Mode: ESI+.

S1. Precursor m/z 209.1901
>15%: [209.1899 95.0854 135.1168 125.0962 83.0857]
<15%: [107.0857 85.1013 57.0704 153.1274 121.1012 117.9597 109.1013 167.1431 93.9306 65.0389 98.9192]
The ion is C14H25O+. Confidence 1.00. tR 318 s.
Peak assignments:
57.0704 = C4H9+ (C10H16O lost)
65.0389 = C5H5+ (C9H20O lost)
83.0857 = C6H11+ (C8H14O lost)
85.1013 = C6H13+ (C8H12O lost)
95.0854 = C7H11+ (C7H14O lost)
107.0857 = C8H11+ (C6H14O lost)
109.1013 = C8H13+ (C6H12O lost)
121.1012 = C9H13+ (C5H12O lost)
125.0962 = C8H13O+ (C6H12 lost)
135.1168 = C10H15+ (C4H10O lost)
153.1274 = C10H17O+ (C4H8 lost)
167.1431 = C11H19O+ (C3H6 lost)
209.1899 = C14H25O+ (precursor)

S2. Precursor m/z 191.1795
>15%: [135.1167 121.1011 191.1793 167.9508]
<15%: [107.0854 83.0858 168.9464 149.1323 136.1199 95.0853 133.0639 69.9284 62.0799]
The ion is C14H23+. Confidence 1.00. tR 319 s.
Peak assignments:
83.0858 = C6H11+ (C8H12 lost)
95.0853 = C7H11+ (C7H12 lost)
107.0854 = C8H11+ (C6H12 lost)
121.1011 = C9H13+ (C5H10 lost)
135.1167 = C10H15+ (C4H8 lost)
149.1323 = C11H17+ (C3H6 lost)
191.1793 = C14H23+ (precursor)

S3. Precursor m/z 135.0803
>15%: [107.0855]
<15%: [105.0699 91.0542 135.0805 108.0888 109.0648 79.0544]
The ion is C9H11O+. Class: Benzene and substituted derivatives. Confidence 1.00. tR 332 s.
Peak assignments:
79.0544 = C6H7+ (C3H4O lost)
91.0542 = C7H7+ (C2H4O lost)
105.0699 = C8H9+ (CH2O lost)
107.0855 = C8H11+ (CO lost)
109.0648 = C7H9O+ (C2H2 lost)
135.0805 = C9H11O+ (precursor)

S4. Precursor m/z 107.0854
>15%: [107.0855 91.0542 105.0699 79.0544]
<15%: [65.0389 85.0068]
The ion is C8H11+. Confidence 1.00. tR 333 s.
Peak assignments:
65.0389 = C5H5+ (C3H6 lost)
79.0544 = C6H7+ (C2H4 lost)
91.0542 = C7H7+ (CH4 lost)
107.0855 = C8H11+ (precursor)

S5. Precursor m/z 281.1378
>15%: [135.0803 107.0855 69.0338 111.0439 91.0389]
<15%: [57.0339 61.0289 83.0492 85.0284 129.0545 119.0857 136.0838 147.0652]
The ion is C15H21O5+. Confidence 1.00. tR 334 s.
Chance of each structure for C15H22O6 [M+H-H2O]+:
Cc1ccc(C2OC(CO)C(O)C(C(O)CO)O2)cc1C: 0.27
Cc1ccc(C2OCC(O)C(C(O)C(O)CO)O2)cc1C: 0.09
Cc1ccc(C2OCC(O)C(C(O)C(O)CO)O2)c(C)c1: 0.07
something else: 0.57
Peak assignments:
57.0339 = C3H5O+
61.0289 = C2H5O2+
69.0338 = C4H5O+
83.0492 = C5H7O+ (C10H14O4 lost)
85.0284 = C4H5O2+ (C11H16O3 lost)
91.0389 = C3H7O3+ (C12H14O2 lost)
107.0855 = C8H11+ (C7H10O5 lost)
111.0439 = C6H7O2+ (C9H14O3 lost)
119.0857 = C9H11+ (C6H10O5 lost)
129.0545 = C6H9O3+ (C9H12O2 lost)
135.0803 = C9H11O+ (C6H10O4 lost)
147.0652 = C6H11O4+ (C9H10O lost)

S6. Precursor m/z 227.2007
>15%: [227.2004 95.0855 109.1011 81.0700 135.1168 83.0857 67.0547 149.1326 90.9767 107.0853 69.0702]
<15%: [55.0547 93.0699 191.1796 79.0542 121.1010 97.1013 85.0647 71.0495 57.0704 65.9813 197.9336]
Ion C14H27O2+, likely [M+H]+ of C14H26O2; structure open. Confidence 0.90. tR 349 s.
Chance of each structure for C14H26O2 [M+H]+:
oxacyclopentadecan-8-one, O=C1CCCCCCCOCCCCCC1: 0.06
14-hydroxytetradec-9-en-2-one, CC(=O)CCCCCCC=CCCCCO: 0.05
tetradeca-5,9-diene-1,14-diol, OCCCCC=CCCC=CCCCCO: 0.04
something else: 0.85
Peak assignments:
55.0547 = C4H7+ (C10H20O2 lost)
57.0704 = C4H9+ (C10H18O2 lost)
67.0547 = C5H7+ (C9H20O2 lost)
69.0702 = C5H9+ (C9H18O2 lost)
71.0495 = C4H7O+ (C10H20O lost)
79.0542 = C6H7+ (C8H20O2 lost)
81.0700 = C6H9+ (C8H18O2 lost)
83.0857 = C6H11+ (C8H16O2 lost)
85.0647 = C5H9O+ (C9H18O lost)
93.0699 = C7H9+ (C7H18O2 lost)
95.0855 = C7H11+ (C7H16O2 lost)
97.1013 = C7H13+ (C7H14O2 lost)
107.0853 = C8H11+ (C6H16O2 lost)
109.1011 = C8H13+ (C6H14O2 lost)
121.1010 = C9H13+ (C5H14O2 lost)
149.1326 = C11H17+ (C3H10O2 lost)
191.1796 = C14H23+ (2 H2O lost)
227.2004 = C14H27O2+ (precursor)

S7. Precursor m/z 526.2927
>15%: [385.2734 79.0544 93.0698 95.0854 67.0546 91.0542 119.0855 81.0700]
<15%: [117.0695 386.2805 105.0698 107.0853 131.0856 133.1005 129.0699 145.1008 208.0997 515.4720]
LPE 22:6, C27H44NO7P, [M+H]+; lysophosphatidylethanolamine by its class-specific fragments. Double-bond position and branching are not determined. tR 355 s.
Peak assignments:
67.0546 = C5H7+
79.0544 = C6H7+
81.0700 = C6H9+
91.0542 = C7H7+
93.0698 = C7H9+
95.0854 = C7H11+
105.0698 = C8H9+
107.0853 = C8H11+
117.0695 = C9H9+
119.0855 = C9H11+
129.0699 = C10H9+
131.0856 = C10H11+
133.1005 = C10H13+
145.1008 = C11H13+
385.2734 = C25H37O3+ (C2H8NO4P lost)
386.2805 = C25H38O3+•

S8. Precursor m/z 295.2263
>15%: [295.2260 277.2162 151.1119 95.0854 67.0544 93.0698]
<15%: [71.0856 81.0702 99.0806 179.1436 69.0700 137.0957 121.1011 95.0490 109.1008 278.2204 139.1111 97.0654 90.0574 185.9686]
Ion C18H31O3+, likely [M+H]+ of C18H30O3; structure open. Confidence 0.95. tR 359 s.
Peak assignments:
67.0544 = C5H7+
69.0700 = C5H9+
71.0856 = C5H11+
81.0702 = C6H9+
93.0698 = C7H9+
95.0490 = C6H7O+
95.0854 = C7H11+
97.0654 = C6H9O+ (C12H22O2 lost)
99.0806 = C6H11O+ (C12H20O2 lost)
109.1008 = C8H13+ (C10H18O3 lost)
121.1011 = C9H13+ (C9H18O3 lost)
137.0957 = C9H13O+ (C9H18O2 lost)
139.1111 = C9H15O+ (C9H16O2 lost)
151.1119 = C10H15O+ (C8H16O2 lost)
179.1436 = C12H19O+ (C6H12O2 lost)
277.2162 = C18H29O2+ (H2O lost)
295.2260 = C18H31O3+ (precursor)

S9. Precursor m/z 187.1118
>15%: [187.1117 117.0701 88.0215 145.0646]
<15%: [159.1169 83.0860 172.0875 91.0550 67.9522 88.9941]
The ion is C13H15O+. Confidence 0.99. tR 364 s.
Peak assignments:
83.0860 = C6H11+ (C7H4O lost)
91.0550 = C7H7+ (C6H8O lost)
117.0701 = C9H9+ (C4H6O lost)
145.0646 = C10H9O+ (C3H6 lost)
159.1169 = C12H15+ (CO lost)
172.0875 = C12H12O+•
187.1117 = C13H15O+ (precursor)

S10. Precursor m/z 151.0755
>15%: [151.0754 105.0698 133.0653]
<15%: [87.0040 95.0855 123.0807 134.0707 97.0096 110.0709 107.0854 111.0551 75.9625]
Ion C9H11O2+, likely [M+H]+ of C9H10O2; structure open. Confidence 0.96. tR 368 s.
Chance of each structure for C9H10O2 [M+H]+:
Hydrocinnamic acid, O=C(O)CCc1ccccc1: 0.30
CC(=O)c1cc(C)ccc1O: 0.05
something else: 0.65
Peak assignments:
95.0855 = C7H11+ (C2O2 lost)
105.0698 = C8H9+ (CH2O2 lost)
107.0854 = C8H11+ (CO2 lost)
123.0807 = C8H11O+ (CO lost)
133.0653 = C9H9O+ (H2O lost)
151.0754 = C9H11O2+ (precursor)

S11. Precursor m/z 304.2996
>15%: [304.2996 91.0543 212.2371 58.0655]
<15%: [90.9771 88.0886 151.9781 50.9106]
The ion is C21H38N+. Confidence 1.00. tR 372 s.
Peak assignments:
58.0655 = C3H8N+
91.0543 = C7H7+
212.2371 = C14H30N+ (C7H8 lost)
304.2996 = C21H38N+ (precursor)

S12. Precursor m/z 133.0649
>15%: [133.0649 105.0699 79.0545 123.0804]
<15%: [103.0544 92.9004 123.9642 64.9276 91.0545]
The ion is C9H9O+. Class: Benzene and substituted derivatives. Confidence 1.00. tR 380 s.
Peak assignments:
79.0545 = C6H7+ (C3H2O lost)
91.0545 = C7H7+ (C2H2O lost)
103.0544 = C8H7+ (CH2O lost)
105.0699 = C8H9+ (CO lost)
133.0649 = C9H9O+ (precursor)

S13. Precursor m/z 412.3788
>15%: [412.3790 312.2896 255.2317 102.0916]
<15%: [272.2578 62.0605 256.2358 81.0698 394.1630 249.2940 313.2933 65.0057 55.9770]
Ion C25H50NO3+, likely [M+H]+ of C25H49NO3; structure open. Confidence 0.88. tR 384 s.
Chance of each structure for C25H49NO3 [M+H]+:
CCCCCCCCCCCCCC(=O)OCCN1C(C)(C)CC(O)CC1(C)C (in silico): 0.18
something else: 0.82
Peak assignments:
62.0605 = C2H8NO+
81.0698 = C6H9+
102.0916 = C5H12NO+
255.2317 = C16H31O2+ (C9H19NO lost)
272.2578 = C16H34NO2+ (C9H16O lost)
312.2896 = C19H38NO2+ (C6H12O lost)
412.3790 = C25H50NO3+ (precursor)

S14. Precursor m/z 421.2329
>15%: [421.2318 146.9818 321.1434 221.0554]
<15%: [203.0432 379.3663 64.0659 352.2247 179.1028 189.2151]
Ion C18H39NaO7P+, likely [M+Na]+ of C18H39O7P; structure open. Confidence 0.99. tR 392 s.
Chance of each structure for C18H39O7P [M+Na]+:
Tri(butoxyethyl)phosphate, CCCCOCCOP(=O)(OCCOCCCC)OCCOCCCC: 0.17
something else: 0.83
Peak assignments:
146.9818 = C2H5NaO4P+
221.0554 = C6H15NaO5P+
321.1434 = C12H27NaO6P+ (C6H12O lost)
421.2318 = C18H39NaO7P+ (precursor)

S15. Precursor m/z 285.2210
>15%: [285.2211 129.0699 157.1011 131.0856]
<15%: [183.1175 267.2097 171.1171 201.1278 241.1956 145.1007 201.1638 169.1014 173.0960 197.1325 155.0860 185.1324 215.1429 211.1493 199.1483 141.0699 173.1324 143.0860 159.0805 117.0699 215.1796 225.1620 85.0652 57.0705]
The ion is C20H29O+. Confidence 1.00. tR 394 s.
Peak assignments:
57.0705 = C4H9+
85.0652 = C5H9O+
117.0699 = C9H9+ (C11H20O lost)
129.0699 = C10H9+ (C10H20O lost)
131.0856 = C10H11+ (C10H18O lost)
141.0699 = C11H9+ (C9H20O lost)
143.0860 = C11H11+ (C9H18O lost)
145.1007 = C11H13+ (C9H16O lost)
155.0860 = C12H11+ (C8H18O lost)
157.1011 = C12H13+ (C8H16O lost)
159.0805 = C11H11O+ (C9H18 lost)
169.1014 = C13H13+ (C7H16O lost)
171.1171 = C13H15+ (C7H14O lost)
173.0960 = C12H13O+ (C8H16 lost)
173.1324 = C13H17+ (C7H12O lost)
183.1175 = C14H15+ (C6H14O lost)
185.1324 = C14H17+ (C6H12O lost)
197.1325 = C15H17+ (C5H12O lost)
199.1483 = C15H19+ (C5H10O lost)
201.1278 = C14H17O+ (C6H12 lost)
201.1638 = C15H21+ (C5H8O lost)
215.1429 = C15H19O+ (C5H10 lost)
215.1796 = C16H23+ (C4H6O lost)
241.1956 = C18H25+ (C2H4O lost)
267.2097 = C20H27+ (H2O lost)
285.2211 = C20H29O+ (precursor)

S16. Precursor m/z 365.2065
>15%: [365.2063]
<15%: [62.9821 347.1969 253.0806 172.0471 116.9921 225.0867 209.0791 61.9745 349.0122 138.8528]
Unassigned. tR 395 s.

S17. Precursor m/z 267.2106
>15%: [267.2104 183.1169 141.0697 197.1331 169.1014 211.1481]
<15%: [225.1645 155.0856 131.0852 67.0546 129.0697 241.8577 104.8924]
The ion is C20H27+. Confidence 0.97. tR 396 s.
Chance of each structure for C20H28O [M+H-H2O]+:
Dehydroabietal, CC(C)c1ccc2c(c1)CCC1C(C)(C=O)CCCC21C: 0.22
something else: 0.78
Peak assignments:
67.0546 = C5H7+
129.0697 = C10H9+ (C10H18 lost)
131.0852 = C10H11+ (C10H16 lost)
141.0697 = C11H9+ (C9H18 lost)
155.0856 = C12H11+ (C8H16 lost)
169.1014 = C13H13+ (C7H14 lost)
183.1169 = C14H15+ (C6H12 lost)
197.1331 = C15H17+ (C5H10 lost)
211.1481 = C16H19+ (C4H8 lost)
225.1645 = C17H21+ (C3H6 lost)
267.2104 = C20H27+ (precursor)

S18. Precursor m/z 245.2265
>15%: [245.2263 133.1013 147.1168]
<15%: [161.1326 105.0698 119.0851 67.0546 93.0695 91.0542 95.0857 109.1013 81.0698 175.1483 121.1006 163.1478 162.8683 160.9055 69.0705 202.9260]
The ion is C18H29+. Confidence 1.00. tR 405 s.
Peak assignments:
67.0546 = C5H7+ (C13H22 lost)
69.0705 = C5H9+ (C13H20 lost)
81.0698 = C6H9+ (C12H20 lost)
91.0542 = C7H7+ (C11H22 lost)
93.0695 = C7H9+ (C11H20 lost)
95.0857 = C7H11+ (C11H18 lost)
105.0698 = C8H9+ (C10H20 lost)
109.1013 = C8H13+ (C10H16 lost)
119.0851 = C9H11+ (C9H18 lost)
121.1006 = C9H13+ (C9H16 lost)
133.1013 = C10H13+ (C8H16 lost)
147.1168 = C11H15+ (C7H14 lost)
161.1326 = C12H17+ (C6H12 lost)
163.1478 = C12H19+ (C6H10 lost)
175.1483 = C13H19+ (C5H10 lost)
245.2263 = C18H29+ (precursor)

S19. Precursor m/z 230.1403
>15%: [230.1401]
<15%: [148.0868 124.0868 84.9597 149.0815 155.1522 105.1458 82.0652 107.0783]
The ion is C12H16N5+. Confidence 0.98. tR 407 s.
Peak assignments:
82.0652 = C5H8N+ (C7H8N4 lost)
124.0868 = C6H10N3+ (C6H6N2 lost)
148.0868 = C8H10N3+ (C4H6N2 lost)
149.0815 = C7H9N4+ (C5H7N lost)
230.1401 = C12H16N5+ (precursor)

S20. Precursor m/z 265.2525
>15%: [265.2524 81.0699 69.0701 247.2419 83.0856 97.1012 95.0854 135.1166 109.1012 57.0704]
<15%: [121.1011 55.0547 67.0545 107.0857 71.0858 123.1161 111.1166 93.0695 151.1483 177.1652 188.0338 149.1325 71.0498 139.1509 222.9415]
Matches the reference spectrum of FA 18:1: C18H34O2, ion [M+H-H2O]+. The chain is known only by its carbons and double bonds. tR 412 s.
Peak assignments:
55.0547 = C4H7+
57.0704 = C4H9+
67.0545 = C5H7+ (C13H26O lost)
69.0701 = C5H9+ (C13H24O lost)
71.0498 = C4H7O+ (C14H26 lost)
71.0858 = C5H11+ (C13H22O lost)
81.0699 = C6H9+ (C12H24O lost)
83.0856 = C6H11+ (C12H22O lost)
93.0695 = C7H9+ (C11H24O lost)
95.0854 = C7H11+ (C11H22O lost)
97.1012 = C7H13+ (C11H20O lost)
107.0857 = C8H11+ (C10H22O lost)
109.1012 = C8H13+ (C10H20O lost)
111.1166 = C8H15+ (C10H18O lost)
121.1011 = C9H13+ (C9H20O lost)
123.1161 = C9H15+ (C9H18O lost)
135.1166 = C10H15+ (C8H18O lost)
149.1325 = C11H17+ (C7H16O lost)
151.1483 = C11H19+ (C7H14O lost)
247.2419 = C18H31+ (H2O lost)
265.2524 = C18H33O+ (precursor)

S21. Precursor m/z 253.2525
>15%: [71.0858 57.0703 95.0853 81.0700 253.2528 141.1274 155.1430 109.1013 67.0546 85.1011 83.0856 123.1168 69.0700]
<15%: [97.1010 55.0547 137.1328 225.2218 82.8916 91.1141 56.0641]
The ion is C17H33O+. Confidence 1.00. tR 414 s.
Peak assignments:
55.0547 = C4H7+ (C13H26O lost)
57.0703 = C4H9+ (C13H24O lost)
67.0546 = C5H7+ (C12H26O lost)
69.0700 = C5H9+ (C12H24O lost)
71.0858 = C5H11+ (C12H22O lost)
81.0700 = C6H9+ (C11H24O lost)
83.0856 = C6H11+ (C11H22O lost)
85.1011 = C6H13+ (C11H20O lost)
95.0853 = C7H11+ (C10H22O lost)
97.1010 = C7H13+ (C10H20O lost)
109.1013 = C8H13+ (C9H20O lost)
123.1168 = C9H15+ (C8H18O lost)
137.1328 = C10H17+ (C7H16O lost)
141.1274 = C9H17O+ (C8H16 lost)
155.1430 = C10H19O+ (C7H14 lost)
225.2218 = C15H29O+ (C2H4 lost)
253.2528 = C17H33O+ (precursor)

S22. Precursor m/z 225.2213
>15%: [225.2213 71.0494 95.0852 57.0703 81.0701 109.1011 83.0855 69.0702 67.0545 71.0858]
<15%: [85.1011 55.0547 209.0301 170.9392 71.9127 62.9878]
The ion is C15H29O+. Confidence 1.00. tR 415 s.
Peak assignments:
55.0547 = C4H7+ (C11H22O lost)
57.0703 = C4H9+ (C11H20O lost)
67.0545 = C5H7+ (C10H22O lost)
69.0702 = C5H9+ (C10H20O lost)
71.0494 = C4H7O+ (C11H22 lost)
71.0858 = C5H11+ (C10H18O lost)
81.0701 = C6H9+ (C9H20O lost)
83.0855 = C6H11+ (C9H18O lost)
85.1011 = C6H13+ (C9H16O lost)
95.0852 = C7H11+ (C8H18O lost)
109.1011 = C8H13+ (C7H16O lost)
225.2213 = C15H29O+ (precursor)

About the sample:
Source: Mus musculus
Mass spectrometer: Q Exactive
Study design: Male C57BL/6N mice were immunized with heat-killed Mycobacterium vaccae or vehicle, then exposed to normal light:dark cycles or chronic disruption of rhythms, followed by acute social defeat or home cage control. Plasma metabolome was profiled by LC-MS/MS on day 64.
Treatment: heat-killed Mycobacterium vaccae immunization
Material: blood plasma
Time: day 64
Setting: normal light:dark cycle
Method: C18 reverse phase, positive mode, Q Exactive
Social defeat: no (home cage control)
Strain: C57BL/6N
Latitude and longitude as deposited: 40.10 N, 107.25 W
Data set: ONR Primary - plasma
Repository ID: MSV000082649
